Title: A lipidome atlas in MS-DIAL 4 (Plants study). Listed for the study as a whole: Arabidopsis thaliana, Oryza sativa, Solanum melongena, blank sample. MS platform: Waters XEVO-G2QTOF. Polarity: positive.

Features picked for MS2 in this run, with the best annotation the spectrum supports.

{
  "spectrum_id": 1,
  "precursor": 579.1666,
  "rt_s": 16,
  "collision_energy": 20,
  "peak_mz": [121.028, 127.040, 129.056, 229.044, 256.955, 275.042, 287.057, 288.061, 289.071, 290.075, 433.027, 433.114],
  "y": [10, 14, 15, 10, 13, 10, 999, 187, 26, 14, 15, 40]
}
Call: Unassigned.

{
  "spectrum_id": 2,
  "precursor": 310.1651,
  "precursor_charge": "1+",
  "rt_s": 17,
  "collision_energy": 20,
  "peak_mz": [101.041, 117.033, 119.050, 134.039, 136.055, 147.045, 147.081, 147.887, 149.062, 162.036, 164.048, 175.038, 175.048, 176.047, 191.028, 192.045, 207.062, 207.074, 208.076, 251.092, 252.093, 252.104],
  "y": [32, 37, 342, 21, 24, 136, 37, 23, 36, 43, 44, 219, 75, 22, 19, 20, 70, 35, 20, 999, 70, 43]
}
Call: Level 3: C16H24NO5 | [M]+ | Sinapine or isomer | COc1cc(C=CC(=O)OCC[N+](C)(C)C)cc(OC)c1O.
Assigned peaks: 119.050: C8H7O+; 147.045: C9H7O2+; 251.092: C13H15O5+

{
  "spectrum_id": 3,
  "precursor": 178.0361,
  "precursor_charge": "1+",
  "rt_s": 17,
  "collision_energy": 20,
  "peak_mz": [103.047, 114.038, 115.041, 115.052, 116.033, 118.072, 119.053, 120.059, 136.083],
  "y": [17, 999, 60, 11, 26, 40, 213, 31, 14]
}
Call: C6H11NOS2, seen as [M+H]+. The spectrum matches sulforaphane, C(CCCN=C=S)[S+](C)[O-] (MSI level 2). Isomers are not excluded. Class: Sulfoxides.
Assigned peaks: 114.038: C5H8NS+ (piece *CCCCN=C=S); 119.053: C5H11OS+ (piece *CCCC[S+](C)[O-])

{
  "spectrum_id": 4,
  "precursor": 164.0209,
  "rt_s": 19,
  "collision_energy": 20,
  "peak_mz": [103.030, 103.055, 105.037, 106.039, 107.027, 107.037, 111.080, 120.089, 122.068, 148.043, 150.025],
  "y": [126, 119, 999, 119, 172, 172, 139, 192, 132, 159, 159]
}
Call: No confident match or formula.

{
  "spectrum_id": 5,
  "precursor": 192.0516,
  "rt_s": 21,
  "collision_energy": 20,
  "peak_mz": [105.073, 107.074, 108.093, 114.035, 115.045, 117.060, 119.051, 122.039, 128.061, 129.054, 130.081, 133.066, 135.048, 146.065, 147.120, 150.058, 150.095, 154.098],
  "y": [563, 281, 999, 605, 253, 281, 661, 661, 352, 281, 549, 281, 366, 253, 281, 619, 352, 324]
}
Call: No confident match or formula.

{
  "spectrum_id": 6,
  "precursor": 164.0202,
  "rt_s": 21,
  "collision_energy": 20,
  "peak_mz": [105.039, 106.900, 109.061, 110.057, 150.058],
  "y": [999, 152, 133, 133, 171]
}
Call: Not annotated.

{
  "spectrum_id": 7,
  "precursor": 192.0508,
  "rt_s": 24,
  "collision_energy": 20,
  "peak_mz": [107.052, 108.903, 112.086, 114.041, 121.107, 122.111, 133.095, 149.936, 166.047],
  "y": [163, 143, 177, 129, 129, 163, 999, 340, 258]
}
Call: No annotation.

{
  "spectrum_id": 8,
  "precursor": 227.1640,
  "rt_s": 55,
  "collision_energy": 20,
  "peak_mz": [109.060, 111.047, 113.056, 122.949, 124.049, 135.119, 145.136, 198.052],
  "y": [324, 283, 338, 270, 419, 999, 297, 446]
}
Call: No annotation.

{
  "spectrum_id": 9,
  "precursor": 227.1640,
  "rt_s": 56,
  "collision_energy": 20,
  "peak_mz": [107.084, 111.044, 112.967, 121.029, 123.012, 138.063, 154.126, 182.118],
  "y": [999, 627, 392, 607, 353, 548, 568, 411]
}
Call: Unassigned.

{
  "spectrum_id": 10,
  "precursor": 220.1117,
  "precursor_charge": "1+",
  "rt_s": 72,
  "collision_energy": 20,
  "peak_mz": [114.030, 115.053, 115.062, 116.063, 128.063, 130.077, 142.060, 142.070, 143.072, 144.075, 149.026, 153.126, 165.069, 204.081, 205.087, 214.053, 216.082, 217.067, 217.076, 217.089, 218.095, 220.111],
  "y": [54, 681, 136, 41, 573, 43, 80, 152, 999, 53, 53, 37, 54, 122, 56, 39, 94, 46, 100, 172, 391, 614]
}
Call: C16H14N+; most likely C16H13N as [M+H]+. No structure assigned. Estimated probability 0.95.
Possible structures for C16H13N [M+H]+ (probability): 0.40 N-phenyl-2H-naphthalen-1-imine, C1=Cc2ccccc2C(=Nc2ccccc2)C1; 0.22 N-Phenyl-2-naphthylamine, c1ccc(Nc2ccc3ccccc3c2)cc1; 0.38 something else
Assigned peaks: 115.053: C9H7+; 165.069: C13H9+; 204.081: C15H10N+; 220.111: C16H14N+ precursor

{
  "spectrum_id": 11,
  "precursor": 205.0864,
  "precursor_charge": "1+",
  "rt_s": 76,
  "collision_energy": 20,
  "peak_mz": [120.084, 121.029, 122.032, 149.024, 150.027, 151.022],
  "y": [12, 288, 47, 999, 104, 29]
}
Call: The ion is C12H13O3+. Estimated probability 0.99.
Possible structures for C12H14O4 [M+H-H2O]+ (probability): 0.42 Monobutyl phthalate, CCCCOC(=O)c1ccccc1C(=O)O; 0.58 something else
Assigned peaks: 121.029: C7H5O2+; 149.024: C8H5O3+

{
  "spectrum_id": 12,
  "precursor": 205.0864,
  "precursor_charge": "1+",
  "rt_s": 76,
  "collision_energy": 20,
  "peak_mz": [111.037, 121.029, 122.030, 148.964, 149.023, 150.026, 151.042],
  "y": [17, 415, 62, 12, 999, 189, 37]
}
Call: The ion is C12H13O3+. Estimated probability 0.99.
Possible structures for C12H14O4 [M+H-H2O]+ (probability): 0.42 Monobutyl phthalate, CCCCOC(=O)c1ccccc1C(=O)O; 0.58 something else
Assigned peaks: 121.029: C7H5O2+; 149.023: C8H5O3+

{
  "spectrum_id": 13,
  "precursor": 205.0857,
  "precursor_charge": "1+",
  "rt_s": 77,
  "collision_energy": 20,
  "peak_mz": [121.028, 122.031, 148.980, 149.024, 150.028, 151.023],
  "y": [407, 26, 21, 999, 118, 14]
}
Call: The ion is C12H13O3+. Estimated probability 0.99.
Possible structures for C12H14O4 [M+H-H2O]+ (probability): 0.42 Monobutyl phthalate, CCCCOC(=O)c1ccccc1C(=O)O; 0.58 something else
Assigned peaks: 121.028: C7H5O2+; 149.024: C8H5O3+

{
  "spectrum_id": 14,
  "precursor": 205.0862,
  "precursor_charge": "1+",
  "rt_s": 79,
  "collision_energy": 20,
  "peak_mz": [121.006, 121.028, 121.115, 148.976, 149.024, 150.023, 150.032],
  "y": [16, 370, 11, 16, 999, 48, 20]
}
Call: The ion is C12H13O3+. Estimated probability 0.99.
Assigned peaks: 121.028: C7H5O2+; 149.024: C8H5O3+

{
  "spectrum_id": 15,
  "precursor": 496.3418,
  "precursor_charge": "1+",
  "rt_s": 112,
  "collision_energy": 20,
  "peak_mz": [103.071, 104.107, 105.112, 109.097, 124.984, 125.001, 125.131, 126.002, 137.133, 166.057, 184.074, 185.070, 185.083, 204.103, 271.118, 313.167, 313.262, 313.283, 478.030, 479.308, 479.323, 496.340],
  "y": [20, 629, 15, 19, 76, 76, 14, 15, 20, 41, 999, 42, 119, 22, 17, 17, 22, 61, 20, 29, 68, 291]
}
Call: Level 3: LPC 16:0 | C24H50NO7P | [M+H]+.
Assigned peaks: 104.107: C5H14NO+; 125.001: C2H6O4P+; 496.340: C24H51NO7P+ precursor

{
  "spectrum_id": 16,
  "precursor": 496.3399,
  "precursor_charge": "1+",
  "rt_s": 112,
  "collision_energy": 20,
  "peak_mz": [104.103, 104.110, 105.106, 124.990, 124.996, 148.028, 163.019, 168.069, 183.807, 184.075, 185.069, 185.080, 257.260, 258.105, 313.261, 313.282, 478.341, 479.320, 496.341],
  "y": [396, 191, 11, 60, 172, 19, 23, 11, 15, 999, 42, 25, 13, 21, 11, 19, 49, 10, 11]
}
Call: The ion is C24H51NO7P+. Likely class: Glycerophospholipids. Estimated probability 0.99.

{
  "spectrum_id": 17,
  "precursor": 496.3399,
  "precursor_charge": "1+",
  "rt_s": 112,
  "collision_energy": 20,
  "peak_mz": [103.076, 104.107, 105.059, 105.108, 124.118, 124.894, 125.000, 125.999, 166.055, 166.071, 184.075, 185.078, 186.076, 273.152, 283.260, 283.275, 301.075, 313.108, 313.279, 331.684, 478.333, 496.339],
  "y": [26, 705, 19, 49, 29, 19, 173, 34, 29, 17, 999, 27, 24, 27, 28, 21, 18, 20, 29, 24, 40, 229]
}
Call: [M+H]+ of LPC 16:0, C24H50NO7P (rule-based lipid annotation). The spectrum gives chain length, not branching or attachment site.
Assigned peaks: 104.107: C5H14NO+; 125.000: C2H6O4P+; 496.339: C24H51NO7P+ precursor

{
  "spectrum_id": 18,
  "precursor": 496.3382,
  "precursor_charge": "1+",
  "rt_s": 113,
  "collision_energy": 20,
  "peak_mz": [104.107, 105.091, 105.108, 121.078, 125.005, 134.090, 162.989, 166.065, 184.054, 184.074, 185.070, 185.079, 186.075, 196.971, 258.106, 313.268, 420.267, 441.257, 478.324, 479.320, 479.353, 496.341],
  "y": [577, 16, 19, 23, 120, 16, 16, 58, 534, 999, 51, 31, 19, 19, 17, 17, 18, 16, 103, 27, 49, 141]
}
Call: Lipid: LPC 16:0 (C24H50NO7P, [M+H]+).
Assigned peaks: 104.107: C5H14NO+; 166.065: C12H8N+; 496.341: C24H51NO7P+ precursor

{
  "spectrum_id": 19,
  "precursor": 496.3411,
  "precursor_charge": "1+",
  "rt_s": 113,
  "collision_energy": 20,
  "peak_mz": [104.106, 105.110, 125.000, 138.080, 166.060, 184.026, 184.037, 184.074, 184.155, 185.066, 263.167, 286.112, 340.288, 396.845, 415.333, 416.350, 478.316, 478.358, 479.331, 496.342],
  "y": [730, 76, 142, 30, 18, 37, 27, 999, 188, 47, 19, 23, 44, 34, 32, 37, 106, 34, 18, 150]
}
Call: Level 3: LPC 16:0 | C24H50NO7P | [M+H]+. The spectrum gives chain length, not branching or attachment site.
Assigned peaks: 104.106: C5H14NO+; 125.000: C2H6O4P+; 184.074: C5H15NO4P+; 496.342: C24H51NO7P+ precursor

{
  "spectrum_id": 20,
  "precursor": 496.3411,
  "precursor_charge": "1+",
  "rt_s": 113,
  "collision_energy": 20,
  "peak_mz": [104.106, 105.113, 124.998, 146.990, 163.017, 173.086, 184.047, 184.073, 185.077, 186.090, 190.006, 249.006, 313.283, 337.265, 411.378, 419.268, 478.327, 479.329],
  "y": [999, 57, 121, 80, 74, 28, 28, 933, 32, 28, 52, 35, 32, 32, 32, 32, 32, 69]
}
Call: Level 3: LPC 16:0 | C24H50NO7P | [M+H]+.
Assigned peaks: 104.106: C5H14NO+; 184.073: C5H15NO4P+
